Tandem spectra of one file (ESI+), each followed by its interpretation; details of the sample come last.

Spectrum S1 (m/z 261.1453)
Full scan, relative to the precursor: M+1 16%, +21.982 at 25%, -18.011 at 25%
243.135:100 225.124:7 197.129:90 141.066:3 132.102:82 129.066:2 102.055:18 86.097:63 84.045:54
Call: Fragment formulas: 243.135 C11H19N2O4+, 197.129 C10H17N2O2+, 132.102 C6H14NO2+, 102.055 C4H8NO2+, 86.097 C5H12N+, 84.045 C4H6NO+. Likely formula C11H20N2O5 ([M+H]+, ion C11H21N2O5+). Likely class: Carboxylic acids and derivatives. Observed at 7.9 min. Energy setting: 30.
Chance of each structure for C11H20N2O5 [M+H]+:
  Glu-Leu, CC(C)CC(NC(=O)C(N)CCC(=O)O)C(=O)O: 50%
  glutamylisoleucine, CCC(C)C(NC(=O)C(N)CCC(=O)O)C(=O)O: 4%
  none of these: 46%

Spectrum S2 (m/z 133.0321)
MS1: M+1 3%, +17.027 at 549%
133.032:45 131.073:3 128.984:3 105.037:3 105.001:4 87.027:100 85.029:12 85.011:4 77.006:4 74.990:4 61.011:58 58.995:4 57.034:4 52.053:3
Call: Fragment formulas: 87.027 C4H7S+, 85.029 C4H5O2+, 61.011 C2H5S+, 58.995 C2H3S+, 57.034 C3H5O+. The ion is C5H9O2S+. Likely class: Lactones. Observed at 7.5 min. Energy setting: 30.

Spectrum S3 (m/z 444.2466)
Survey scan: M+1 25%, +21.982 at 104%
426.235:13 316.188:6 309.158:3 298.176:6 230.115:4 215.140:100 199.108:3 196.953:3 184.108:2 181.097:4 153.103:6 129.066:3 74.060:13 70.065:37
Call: Peaks explained: 215.140 C10H19N2O3+, 70.065 C4H8N+. Likely formula C19H33N5O7 ([M+H]+, ion C19H34N5O7+). Likely class: Carboxylic acids and derivatives. Observed at 8.0 min. Energy setting: 30.
Chance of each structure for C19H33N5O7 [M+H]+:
  CC(NC(=O)CN)C(=O)NC(C(=O)N1CCCC1C(=O)NC(C(=O)O)C(C)C)C(C)O (in silico): 13%
  CC(C)C(NC(=O)C1CCCN1C(=O)C(NC(=O)C(N)CCC(N)=O)C(C)O)C(=O)O (in silico): 3%
  none of these: 84%

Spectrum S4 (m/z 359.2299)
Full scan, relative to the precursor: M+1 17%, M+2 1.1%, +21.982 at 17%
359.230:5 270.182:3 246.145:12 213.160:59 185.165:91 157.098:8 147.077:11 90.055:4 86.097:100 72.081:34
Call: Assigned ions: 213.160 C11H21N2O2+, 185.165 C10H21N2O+, 86.097 C5H12N+, 72.081 C4H10N+. Likely formula C16H30N4O5 ([M+H]+, ion C16H31N4O5+). Likely class: Polypeptides. Observed at 7.7 min. Energy setting: 30.

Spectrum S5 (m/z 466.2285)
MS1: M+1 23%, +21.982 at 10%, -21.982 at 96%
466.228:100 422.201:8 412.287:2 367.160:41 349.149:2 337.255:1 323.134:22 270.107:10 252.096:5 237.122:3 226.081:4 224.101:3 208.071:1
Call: Fragment formulas: 422.201 C17H29N5NaO6+, 367.160 C14H24N4NaO6+, 323.134 C12H20N4NaO5+, 270.107 C9H17N3NaO5+, 252.096 C9H15N3NaO4+, 226.081 C7H13N3NaO4+. Likely formula C19H33N5O7 ([M+Na]+, ion C19H33N5NaO7+). Observed at 8.0 min. Energy setting: 30.
Chance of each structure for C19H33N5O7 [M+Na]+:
  CC(C)C(NC(=O)C1CCCN1C(=O)C(NC(=O)C(N)CCC(N)=O)C(C)O)C(=O)O (in silico): 16%
  none of these: 84%

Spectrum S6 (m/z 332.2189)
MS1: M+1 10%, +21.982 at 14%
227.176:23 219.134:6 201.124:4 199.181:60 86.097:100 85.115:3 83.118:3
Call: Fragment formulas: 199.181 C11H23N2O+, 86.097 C5H12N+. Likely formula C15H29N3O5 ([M+H]+, ion C15H30N3O5+). Likely class: Polypeptides. Observed at 7.5 min. Energy setting: 30.

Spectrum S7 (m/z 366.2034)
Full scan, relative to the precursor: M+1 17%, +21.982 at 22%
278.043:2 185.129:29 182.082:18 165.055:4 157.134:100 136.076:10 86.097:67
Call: Ion formula probably C18H28N3O5+. Another ion of the same compound would help confirm this. Observed at 7.5 min. Energy setting: 30.

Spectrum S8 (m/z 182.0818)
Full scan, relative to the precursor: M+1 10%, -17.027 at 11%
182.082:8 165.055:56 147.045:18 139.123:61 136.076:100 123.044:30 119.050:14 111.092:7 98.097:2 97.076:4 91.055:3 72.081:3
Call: Losses: H3N (ammonia) to 165.055, CH2O2 (formic acid (or H2O + CO)) to 136.076. Marker ions: 136.076 tyrosine immonium, 91.055 benzyl/tropylium. [M+H]+, C9H11NO3, NC(Cc1ccc(O)cc1)C(=O)O, Tyrosine [level 2] Regioisomers cannot be ruled out by MS2. Belongs to Organic acids and derivatives > Carboxylic acids and derivatives. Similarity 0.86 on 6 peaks. Observed at 7.8 min. Energy setting: 30.

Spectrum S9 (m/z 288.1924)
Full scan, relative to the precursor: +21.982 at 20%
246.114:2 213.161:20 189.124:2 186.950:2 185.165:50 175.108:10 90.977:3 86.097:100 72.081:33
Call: Assigned ions: 213.161 C11H21N2O2+, 185.165 C10H21N2O+, 86.097 C5H12N+, 72.081 C4H10N+. Likely formula C13H25N3O4 ([M+H]+, ion C13H26N3O4+). Likely class: Polypeptides. Observed at 7.7 min. Energy setting: 30.
Chance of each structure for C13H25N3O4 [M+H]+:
  Ile-Val-Gly, CCC(C)C(N)C(=O)NC(C(=O)NCC(=O)O)C(C)C: 43%
  Val-Ile-Gly, CCC(C)C(NC(=O)C(N)C(C)C)C(=O)NCC(=O)O: 4%
  none of these: 53%

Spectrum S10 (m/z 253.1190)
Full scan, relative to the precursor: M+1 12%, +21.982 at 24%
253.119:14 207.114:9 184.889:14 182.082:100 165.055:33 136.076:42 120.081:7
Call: Fragment formulas: 207.114 C11H15N2O2+, 182.082 C9H12NO3+, 165.055 C9H9O3+, 136.076 C8H10NO+, 120.081 C8H10N+. Likely formula C12H16N2O4 ([M+H]+, ion C12H17N2O4+). Likely class: Carboxylic acids and derivatives. Observed at 8.0 min. Energy setting: 30.
Chance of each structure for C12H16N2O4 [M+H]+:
  CC(N)C(=O)NC(Cc1ccc(O)cc1)C(=O)O: 50%
  CNCC(=O)NC(Cc1ccc(O)cc1)C(=O)O: 3%
  none of these: 47%

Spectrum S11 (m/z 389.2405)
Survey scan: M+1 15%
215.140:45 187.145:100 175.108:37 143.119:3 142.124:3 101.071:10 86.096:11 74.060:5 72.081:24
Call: Likely formula C17H32N4O6 ([M+H]+, ion C17H33N4O6+). Observed at 7.6 min. Energy setting: 30.

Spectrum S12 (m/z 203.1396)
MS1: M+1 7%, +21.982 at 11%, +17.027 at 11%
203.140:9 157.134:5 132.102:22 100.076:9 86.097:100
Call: Fragment formulas: 132.102 C6H14NO2+, 86.097 C5H12N+. The ion is C9H19N2O3+. Likely class: Carboxylic acids and derivatives. Observed at 7.8 min. Energy setting: 30.
Chance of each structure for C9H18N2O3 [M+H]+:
  Ala-Ile, CCC(C)C(NC(=O)C(C)N)C(=O)O: 8%
  Ala-Leu, CC(C)CC(NC(=O)C(C)N)C(=O)O: 4%
  none of these: 88%

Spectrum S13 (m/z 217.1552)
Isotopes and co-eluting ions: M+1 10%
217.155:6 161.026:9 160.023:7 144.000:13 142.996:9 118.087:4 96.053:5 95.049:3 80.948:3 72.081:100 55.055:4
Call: Fragment formulas: 72.081 C4H10N+, 55.055 C4H7+. Likely formula C10H20N2O3 ([M+H]+, ion C10H21N2O3+). Likely class: Carboxylic acids and derivatives. Observed at 7.5 min. Energy setting: 30.
Chance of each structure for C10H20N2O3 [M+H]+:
  Valylvaline, CC(C)C(N)C(=O)NC(C(=O)O)C(C)C: 15%
  none of these: 85%

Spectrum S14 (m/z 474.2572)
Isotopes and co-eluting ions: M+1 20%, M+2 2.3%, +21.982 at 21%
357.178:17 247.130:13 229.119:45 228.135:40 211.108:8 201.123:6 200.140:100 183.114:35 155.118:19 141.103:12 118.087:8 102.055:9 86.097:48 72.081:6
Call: Likely formula C20H35N5O8 ([M+H]+, ion C20H36N5O8+). Likely class: Polypeptides. Observed at 8.0 min. Energy setting: 30.

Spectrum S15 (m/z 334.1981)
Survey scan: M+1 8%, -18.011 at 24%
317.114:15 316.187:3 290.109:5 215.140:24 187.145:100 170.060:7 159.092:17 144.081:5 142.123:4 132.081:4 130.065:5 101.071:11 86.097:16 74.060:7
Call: Fragments: 215.140 C10H19N2O3+, 187.145 C9H19N2O2+, 159.092 C10H11N2+. Likely formula C14H27N3O6 ([M+H]+, ion C14H28N3O6+). Likely class: Polypeptides. Observed at 8.0 min. Energy setting: 30.
Chance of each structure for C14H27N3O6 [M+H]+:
  Thr-Leu-Thr, CC(C)CC(NC(=O)C(N)C(C)O)C(=O)NC(C(=O)O)C(C)O: 19%
  Thr-Ile-Thr, CCC(C)C(NC(=O)C(N)C(C)O)C(=O)NC(C(=O)O)C(C)O: 11%
  none of these: 70%

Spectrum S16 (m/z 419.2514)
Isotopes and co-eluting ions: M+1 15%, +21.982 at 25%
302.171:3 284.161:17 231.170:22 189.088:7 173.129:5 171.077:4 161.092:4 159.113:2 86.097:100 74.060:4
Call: Likely formula C18H34N4O7 ([M+H]+, ion C18H35N4O7+). Observed at 7.7 min. Energy setting: 30.
Chance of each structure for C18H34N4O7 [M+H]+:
  CC(C)CC(NC(=O)C(CO)NC(=O)C(N)C(C)O)C(=O)NC(C(=O)O)C(C)C (in silico): 6%
  CCC(C)C(NC(=O)C(CO)NC(=O)C(N)C(C)O)C(=O)NC(C(=O)O)C(C)C (in silico): 5%
  none of these: 89%

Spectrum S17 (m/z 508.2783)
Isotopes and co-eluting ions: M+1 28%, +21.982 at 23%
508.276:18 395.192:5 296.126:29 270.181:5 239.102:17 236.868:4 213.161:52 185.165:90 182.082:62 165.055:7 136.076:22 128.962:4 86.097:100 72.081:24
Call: Likely formula C24H37N5O7 ([M+H]+, ion C24H38N5O7+). Likely class: Polypeptides. Observed at 7.4 min. Energy setting: 30.
Chance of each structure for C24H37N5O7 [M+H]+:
  CCC(C)C(N)C(=O)NC(C(=O)NCC(=O)NCC(=O)NC(Cc1ccc(O)cc1)C(=O)O)C(C)C (in silico): 20%
  none of these: 80%

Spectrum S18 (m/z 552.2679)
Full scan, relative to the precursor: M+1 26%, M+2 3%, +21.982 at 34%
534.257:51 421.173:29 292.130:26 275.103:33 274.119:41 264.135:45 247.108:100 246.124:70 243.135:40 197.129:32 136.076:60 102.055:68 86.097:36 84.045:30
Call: Fragments: 247.108 C13H15N2O3+, 246.124 C13H16N3O2+. Likely formula C25H37N5O9 ([M+H]+, ion C25H38N5O9+). Likely class: Polypeptides. Observed at 8.0 min. Energy setting: 30.

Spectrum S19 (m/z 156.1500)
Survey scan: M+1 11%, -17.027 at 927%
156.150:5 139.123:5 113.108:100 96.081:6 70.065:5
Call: Main product ions: 139.123 C8H15N2+, 113.108 C6H13N2+, 96.081 C6H10N+, 70.065 C4H8N+. Likely formula C8H17N3 ([M+H]+, ion C8H18N3+). Observed at 7.8 min. Energy setting: 30.
Chance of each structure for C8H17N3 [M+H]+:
  1-[2-(aziridin-1-yl)ethyl]piperazine, C1CN(CCN2CC2)CCN1: 10%
  none of these: 90%

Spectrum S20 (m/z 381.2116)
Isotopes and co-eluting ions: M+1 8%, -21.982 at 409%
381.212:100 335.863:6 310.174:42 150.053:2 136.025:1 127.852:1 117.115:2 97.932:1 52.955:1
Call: Likely formula C16H30N4O5 ([M+Na]+, ion C16H30N4NaO5+). Likely class: Polypeptides. Another ion of the same compound would help confirm this. Observed at 7.7 min. Energy setting: 30.

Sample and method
Organism or sample type: Homo sapiens
Mass spectrometer: Thermo Q Exactive Plus Orbitrap
Time: time point 3
Material: jejunum lumen supernatant
Method: HILIC, positive mode
Run details: factor: Time point 3
Project: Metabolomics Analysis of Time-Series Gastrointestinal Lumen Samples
